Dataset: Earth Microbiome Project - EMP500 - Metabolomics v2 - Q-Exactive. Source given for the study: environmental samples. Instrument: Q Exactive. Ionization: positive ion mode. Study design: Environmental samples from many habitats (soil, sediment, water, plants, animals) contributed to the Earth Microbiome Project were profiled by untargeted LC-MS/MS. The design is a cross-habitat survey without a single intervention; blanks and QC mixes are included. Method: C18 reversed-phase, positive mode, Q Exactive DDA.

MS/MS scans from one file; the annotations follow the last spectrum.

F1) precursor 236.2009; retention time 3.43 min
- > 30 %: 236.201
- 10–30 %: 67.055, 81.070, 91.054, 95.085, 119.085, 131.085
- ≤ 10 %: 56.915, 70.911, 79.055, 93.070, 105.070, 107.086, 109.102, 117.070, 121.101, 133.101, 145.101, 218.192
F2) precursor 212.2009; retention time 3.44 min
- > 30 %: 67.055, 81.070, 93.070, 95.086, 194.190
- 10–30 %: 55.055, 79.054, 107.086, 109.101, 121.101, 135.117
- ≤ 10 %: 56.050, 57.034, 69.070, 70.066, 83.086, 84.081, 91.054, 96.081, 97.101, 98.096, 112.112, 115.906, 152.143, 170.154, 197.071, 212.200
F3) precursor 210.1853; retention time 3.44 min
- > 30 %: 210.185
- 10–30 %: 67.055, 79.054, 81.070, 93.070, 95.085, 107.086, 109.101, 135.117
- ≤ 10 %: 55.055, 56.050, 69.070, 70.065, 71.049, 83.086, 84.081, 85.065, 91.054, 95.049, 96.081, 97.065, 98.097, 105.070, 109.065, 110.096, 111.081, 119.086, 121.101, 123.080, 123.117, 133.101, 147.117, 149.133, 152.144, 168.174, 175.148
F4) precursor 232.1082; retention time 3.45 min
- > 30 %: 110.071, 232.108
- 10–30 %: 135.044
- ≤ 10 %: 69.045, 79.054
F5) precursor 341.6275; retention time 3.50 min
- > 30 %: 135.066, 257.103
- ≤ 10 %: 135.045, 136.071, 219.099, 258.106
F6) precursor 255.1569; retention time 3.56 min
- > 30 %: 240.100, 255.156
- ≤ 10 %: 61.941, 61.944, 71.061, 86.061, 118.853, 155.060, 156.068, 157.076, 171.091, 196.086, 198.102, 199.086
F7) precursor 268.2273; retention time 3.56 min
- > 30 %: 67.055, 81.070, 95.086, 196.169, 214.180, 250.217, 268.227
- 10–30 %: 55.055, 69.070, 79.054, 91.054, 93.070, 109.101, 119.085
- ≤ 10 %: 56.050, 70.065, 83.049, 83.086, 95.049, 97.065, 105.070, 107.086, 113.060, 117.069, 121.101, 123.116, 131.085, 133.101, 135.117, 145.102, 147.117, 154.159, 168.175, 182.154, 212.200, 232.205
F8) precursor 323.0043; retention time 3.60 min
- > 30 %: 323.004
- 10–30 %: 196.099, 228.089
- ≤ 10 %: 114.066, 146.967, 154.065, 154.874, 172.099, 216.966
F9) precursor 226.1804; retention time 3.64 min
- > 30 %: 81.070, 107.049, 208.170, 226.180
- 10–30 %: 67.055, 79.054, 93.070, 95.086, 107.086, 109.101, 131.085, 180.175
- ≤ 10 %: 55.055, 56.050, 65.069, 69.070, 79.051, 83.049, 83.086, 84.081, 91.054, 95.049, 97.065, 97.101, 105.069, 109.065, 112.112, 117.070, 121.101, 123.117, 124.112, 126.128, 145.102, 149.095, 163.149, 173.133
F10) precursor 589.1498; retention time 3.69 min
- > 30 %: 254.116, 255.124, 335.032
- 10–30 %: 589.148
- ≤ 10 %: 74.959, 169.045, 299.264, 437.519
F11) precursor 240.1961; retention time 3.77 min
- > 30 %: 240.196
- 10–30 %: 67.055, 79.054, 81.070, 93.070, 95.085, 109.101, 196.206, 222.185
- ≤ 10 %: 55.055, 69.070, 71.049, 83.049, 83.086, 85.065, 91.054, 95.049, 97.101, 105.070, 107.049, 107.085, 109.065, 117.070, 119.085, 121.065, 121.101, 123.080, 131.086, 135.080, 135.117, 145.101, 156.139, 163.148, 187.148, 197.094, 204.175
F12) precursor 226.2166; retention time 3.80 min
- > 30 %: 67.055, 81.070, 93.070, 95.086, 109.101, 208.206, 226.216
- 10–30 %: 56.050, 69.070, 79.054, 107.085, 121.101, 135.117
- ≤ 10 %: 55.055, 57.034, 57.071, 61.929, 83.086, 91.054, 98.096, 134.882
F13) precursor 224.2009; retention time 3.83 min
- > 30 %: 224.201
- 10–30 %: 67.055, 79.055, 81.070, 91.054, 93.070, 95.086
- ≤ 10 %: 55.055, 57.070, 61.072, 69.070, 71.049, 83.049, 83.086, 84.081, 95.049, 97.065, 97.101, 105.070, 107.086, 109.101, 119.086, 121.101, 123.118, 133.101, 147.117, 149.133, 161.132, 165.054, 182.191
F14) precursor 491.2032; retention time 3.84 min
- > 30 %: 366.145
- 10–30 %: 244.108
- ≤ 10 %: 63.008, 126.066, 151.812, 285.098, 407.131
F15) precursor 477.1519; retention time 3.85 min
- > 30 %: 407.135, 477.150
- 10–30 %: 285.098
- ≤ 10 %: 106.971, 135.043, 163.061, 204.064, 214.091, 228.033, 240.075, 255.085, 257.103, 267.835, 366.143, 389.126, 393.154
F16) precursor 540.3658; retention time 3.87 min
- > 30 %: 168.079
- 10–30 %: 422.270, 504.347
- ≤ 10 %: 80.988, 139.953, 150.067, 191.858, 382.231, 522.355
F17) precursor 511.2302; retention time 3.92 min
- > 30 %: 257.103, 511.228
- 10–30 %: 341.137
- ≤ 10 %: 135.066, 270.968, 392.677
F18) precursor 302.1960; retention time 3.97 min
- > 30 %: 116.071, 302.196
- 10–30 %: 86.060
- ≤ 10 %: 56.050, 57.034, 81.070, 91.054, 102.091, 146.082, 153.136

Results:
F1 (236.2009): Composition C15H26NO+; not identified further.
Peak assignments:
m/z 67.055 C5H7+ loss of C10H19NO
m/z 79.055 C6H7+ loss of C9H19NO
m/z 81.070 C6H9+ loss of C9H17NO
m/z 91.054 C7H7+ loss of C8H19NO
m/z 93.070 C7H9+ loss of C8H17NO
m/z 95.085 C7H11+ loss of C8H15NO
m/z 105.070 C8H9+ loss of C7H17NO
m/z 107.086 C8H11+ loss of C7H15NO
m/z 109.102 C8H13+ loss of C7H13NO
m/z 117.070 C9H9+ loss of C6H17NO
m/z 119.085 C9H11+ loss of C6H15NO
m/z 133.101 C10H13+ loss of C5H13NO
m/z 236.201 C15H26NO+ precursor
F2 (212.2009): Ion C13H26NO+, likely [M+H]+ of C13H25NO; structure open.
Peak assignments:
m/z 55.055 C4H7+ loss of C9H19NO
m/z 56.050 C3H6N+ loss of C10H20O
m/z 57.034 C3H5O+ loss of C10H21N
m/z 67.055 C5H7+ loss of C8H19NO
m/z 69.070 C5H9+ loss of C8H17NO
m/z 79.054 C6H7+ loss of C7H19NO
m/z 81.070 C6H9+ loss of C7H17NO
m/z 83.086 C6H11+ loss of C7H15NO
m/z 84.081 C5H10N+ loss of C8H16O
m/z 93.070 C7H9+ loss of C6H17NO
m/z 95.086 C7H11+ loss of C6H15NO
m/z 98.096 C6H12N+ loss of C7H14O
m/z 107.086 C8H11+ loss of C5H15NO
m/z 109.101 C8H13+ loss of C5H13NO
m/z 135.117 C10H15+ loss of C3H11NO
m/z 194.190 C13H24N+ loss of H2O
m/z 212.200 C13H26NO+ precursor
F3 (210.1853): Ion C13H24NO+, likely [M+H]+ of C13H23NO; structure open.
Peak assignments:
m/z 55.055 C4H7+ loss of C9H17NO
m/z 56.050 C3H6N+ loss of C10H18O
m/z 67.055 C5H7+ loss of C8H17NO
m/z 69.070 C5H9+ loss of C8H15NO
m/z 70.065 C4H8N+ loss of C9H16O
m/z 71.049 C4H7O+ loss of C9H17N
m/z 79.054 C6H7+ loss of C7H17NO
m/z 81.070 C6H9+ loss of C7H15NO
m/z 83.086 C6H11+ loss of C7H13NO
m/z 84.081 C5H10N+ loss of C8H14O
m/z 85.065 C5H9O+ loss of C8H15N
m/z 91.054 C7H7+ loss of C6H17NO
m/z 93.070 C7H9+ loss of C6H15NO
m/z 95.049 C6H7O+ loss of C7H17N
m/z 95.085 C7H11+ loss of C6H13NO
m/z 96.081 C6H10N+ loss of C7H14O
m/z 97.065 C6H9O+ loss of C7H15N
m/z 98.097 C6H12N+ loss of C7H12O
m/z 105.070 C8H9+ loss of C5H15NO
m/z 107.086 C8H11+ loss of C5H13NO
m/z 109.065 C7H9O+ loss of C6H15N
m/z 109.101 C8H13+ loss of C5H11NO
m/z 110.096 C7H12N+ loss of C6H12O
m/z 111.081 C7H11O+ loss of C6H13N
m/z 123.080 C8H11O+ loss of C5H13N
m/z 123.117 C9H15+ loss of C4H9NO
m/z 133.101 C10H13+ loss of C3H11NO
m/z 135.117 C10H15+ loss of C3H9NO
m/z 147.117 C11H15+ loss of C2H9NO
m/z 149.133 C11H17+ loss of C2H7NO
m/z 152.144 C10H18N+ loss of C3H6O
m/z 168.174 C11H22N+ loss of C2H2O
m/z 175.148 C13H19+ loss of H2O + NH3
m/z 210.185 C13H24NO+ precursor
F4 (232.1082): Ion C12H14N3O2+, likely [M+H]+ of C12H13N3O2; structure open.
Peak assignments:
m/z 110.071 C5H8N3+ loss of C7H6O2
m/z 135.044 C8H7O2+ loss of C4H7N3
m/z 232.108 C12H14N3O2+ precursor
Structure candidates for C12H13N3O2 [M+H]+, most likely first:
Preclathridine A, Cn1cc(Cc2ccc3c(c2)OCO3)nc1N (22%)
4-(1,3-benzodioxol-5-ylmethyl)-5-methyl-1H-imidazol-2-amine, Cc1[nH]c(N)nc1Cc1ccc2c(c1)OCO2 (22%)
none of these (56%)
F5 (341.6275): No confident match or formula.
F6 (255.1569): Unassigned.
F7 (268.2273): Composition C16H30NO2+; not identified further.
Peak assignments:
m/z 55.055 C4H7+
m/z 56.050 C3H6N+
m/z 67.055 C5H7+
m/z 69.070 C5H9+ loss of C11H21NO2
m/z 70.065 C4H8N+ loss of C12H22O2
m/z 79.054 C6H7+ loss of C10H23NO2
m/z 81.070 C6H9+ loss of C10H21NO2
m/z 83.049 C5H7O+ loss of C11H23NO
m/z 83.086 C6H11+ loss of C10H19NO2
m/z 91.054 C7H7+ loss of C9H23NO2
m/z 93.070 C7H9+ loss of C9H21NO2
m/z 95.049 C6H7O+ loss of C10H23NO
m/z 95.086 C7H11+ loss of C9H19NO2
m/z 97.065 C6H9O+ loss of C10H21NO
m/z 105.070 C8H9+ loss of C8H21NO2
m/z 107.086 C8H11+ loss of C8H19NO2
m/z 109.101 C8H13+ loss of C8H17NO2
m/z 113.060 C6H9O2+ loss of C10H21N
m/z 117.069 C9H9+ loss of C7H21NO2
m/z 119.085 C9H11+ loss of C7H19NO2
m/z 123.116 C9H15+ loss of C7H15NO2
m/z 131.085 C10H11+ loss of C6H19NO2
m/z 133.101 C10H13+ loss of C6H17NO2
m/z 135.117 C10H15+ loss of C6H15NO2
m/z 145.102 C11H13+ loss of C5H17NO2
m/z 147.117 C11H15+ loss of C5H15NO2
m/z 154.159 C10H20N+ loss of C6H10O2
m/z 168.175 C11H22N+ loss of C5H8O2
m/z 182.154 C11H20NO+ loss of C5H10O
m/z 196.169 C12H22NO+ loss of C4H8O
m/z 212.200 C13H26NO+ loss of C3H4O
m/z 214.180 C12H24NO2+ loss of C4H6
m/z 250.217 C16H28NO+ loss of H2O
m/z 268.227 C16H30NO2+ precursor
F8 (323.0043): Not annotated.
F9 (226.1804): Composition C13H24NO2+; not identified further.
Peak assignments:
m/z 55.055 C4H7+ loss of C9H17NO2
m/z 56.050 C3H6N+ loss of C10H18O2
m/z 67.055 C5H7+ loss of C8H17NO2
m/z 69.070 C5H9+ loss of C8H15NO2
m/z 79.054 C6H7+ loss of C7H17NO2
m/z 81.070 C6H9+ loss of C7H15NO2
m/z 83.049 C5H7O+ loss of C8H17NO
m/z 83.086 C6H11+ loss of C7H13NO2
m/z 93.070 C7H9+ loss of C6H15NO2
m/z 95.049 C6H7O+ loss of C7H17NO
m/z 95.086 C7H11+ loss of C6H13NO2
m/z 97.065 C6H9O+ loss of C7H15NO
m/z 107.049 C7H7O+ loss of C6H17NO
m/z 107.086 C8H11+ loss of C5H13NO2
m/z 109.065 C7H9O+ loss of C6H15NO
m/z 109.101 C8H13+ loss of C5H11NO2
m/z 112.112 C7H14N+ loss of C6H10O2
m/z 117.070 C9H9+ loss of C4H15NO2
m/z 123.117 C9H15+ loss of C4H9NO2
m/z 126.128 C8H16N+ loss of C5H8O2
m/z 131.085 C10H11+ loss of C3H13NO2
m/z 163.149 C12H19+ loss of CH5NO2
m/z 173.133 C13H17+ loss of 2 H2O + NH3
m/z 180.175 C12H22N+ loss of CH2O2
m/z 208.170 C13H22NO+ loss of H2O
m/z 226.180 C13H24NO2+ precursor
F10 (589.1498): Not annotated.
F11 (240.1961): Composition C14H26NO2+; not identified further.
Peak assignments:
m/z 55.055 C4H7+ loss of C10H19NO2
m/z 67.055 C5H7+ loss of C9H19NO2
m/z 69.070 C5H9+ loss of C9H17NO2
m/z 71.049 C4H7O+ loss of C10H19NO
m/z 79.054 C6H7+ loss of C8H19NO2
m/z 81.070 C6H9+ loss of C8H17NO2
m/z 83.049 C5H7O+ loss of C9H19NO
m/z 83.086 C6H11+ loss of C8H15NO2
m/z 85.065 C5H9O+ loss of C9H17NO
m/z 91.054 C7H7+ loss of C7H19NO2
m/z 93.070 C7H9+ loss of C7H17NO2
m/z 95.049 C6H7O+ loss of C8H19NO
m/z 95.085 C7H11+ loss of C7H15NO2
m/z 97.101 C7H13+ loss of C7H13NO2
m/z 105.070 C8H9+ loss of C6H17NO2
m/z 107.049 C7H7O+ loss of C7H19NO
m/z 107.085 C8H11+ loss of C6H15NO2
m/z 109.065 C7H9O+ loss of C7H17NO
m/z 109.101 C8H13+ loss of C6H13NO2
m/z 117.070 C9H9+ loss of C5H17NO2
m/z 119.085 C9H11+ loss of C5H15NO2
m/z 121.065 C8H9O+ loss of C6H17NO
m/z 123.080 C8H11O+ loss of C6H15NO
m/z 131.086 C10H11+ loss of C4H15NO2
m/z 135.117 C10H15+ loss of C4H11NO2
m/z 145.101 C11H13+ loss of C3H13NO2
m/z 156.139 C9H18NO+ loss of C5H8O
m/z 163.148 C12H19+ loss of C2H7NO2
m/z 187.148 C14H19+ loss of 2 H2O + NH3
m/z 196.206 C13H26N+ loss of CO2
m/z 204.175 C14H22N+ loss of 2 H2O
m/z 222.185 C14H24NO+ loss of H2O
m/z 240.196 C14H26NO2+ precursor
F12 (226.2166): Ion C14H28NO+, likely [M+H]+ of C14H27NO; structure open.
Peak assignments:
m/z 55.055 C4H7+ loss of C10H21NO
m/z 56.050 C3H6N+ loss of C11H22O
m/z 57.034 C3H5O+ loss of C11H23N
m/z 57.071 C4H9+ loss of C10H19NO
m/z 67.055 C5H7+ loss of C9H21NO
m/z 69.070 C5H9+ loss of C9H19NO
m/z 79.054 C6H7+ loss of C8H21NO
m/z 81.070 C6H9+ loss of C8H19NO
m/z 83.086 C6H11+ loss of C8H17NO
m/z 91.054 C7H7+ loss of C7H21NO
m/z 93.070 C7H9+ loss of C7H19NO
m/z 95.086 C7H11+ loss of C7H17NO
m/z 98.096 C6H12N+ loss of C8H16O
m/z 107.085 C8H11+ loss of C6H17NO
m/z 109.101 C8H13+ loss of C6H15NO
m/z 208.206 C14H26N+ loss of H2O
m/z 226.216 C14H28NO+ precursor
F13 (224.2009): Composition C14H26NO+; not identified further.
Peak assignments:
m/z 55.055 C4H7+ loss of C10H19NO
m/z 57.070 C4H9+ loss of C10H17NO
m/z 67.055 C5H7+ loss of C9H19NO
m/z 69.070 C5H9+ loss of C9H17NO
m/z 71.049 C4H7O+ loss of C10H19N
m/z 79.055 C6H7+ loss of C8H19NO
m/z 81.070 C6H9+ loss of C8H17NO
m/z 83.049 C5H7O+ loss of C9H19N
m/z 83.086 C6H11+ loss of C8H15NO
m/z 84.081 C5H10N+ loss of C9H16O
m/z 91.054 C7H7+ loss of C7H19NO
m/z 93.070 C7H9+ loss of C7H17NO
m/z 95.049 C6H7O+ loss of C8H19N
m/z 95.086 C7H11+ loss of C7H15NO
m/z 97.065 C6H9O+ loss of C8H17N
m/z 97.101 C7H13+ loss of C7H13NO
m/z 105.070 C8H9+ loss of C6H17NO
m/z 107.086 C8H11+ loss of C6H15NO
m/z 109.101 C8H13+ loss of C6H13NO
m/z 119.086 C9H11+ loss of C5H15NO
m/z 123.118 C9H15+ loss of C5H11NO
m/z 147.117 C11H15+ loss of C3H11NO
m/z 149.133 C11H17+ loss of C3H9NO
m/z 161.132 C12H17+ loss of C2H9NO
m/z 182.191 C12H24N+ loss of C2H2O
m/z 224.201 C14H26NO+ precursor
F14 (491.2032): No confident match or formula.
F15 (477.1519): No confident match or formula.
F16 (540.3658): Unassigned.
F17 (511.2302): Unknown.
F18 (302.1960): Ion C15H28NO5+, likely [M+H]+ of C15H27NO5; structure open.
Peak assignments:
m/z 56.050 C3H6N+
m/z 86.060 C4H8NO+
m/z 116.071 C5H10NO2+ loss of C10H18O3
m/z 302.196 C15H28NO5+ precursor
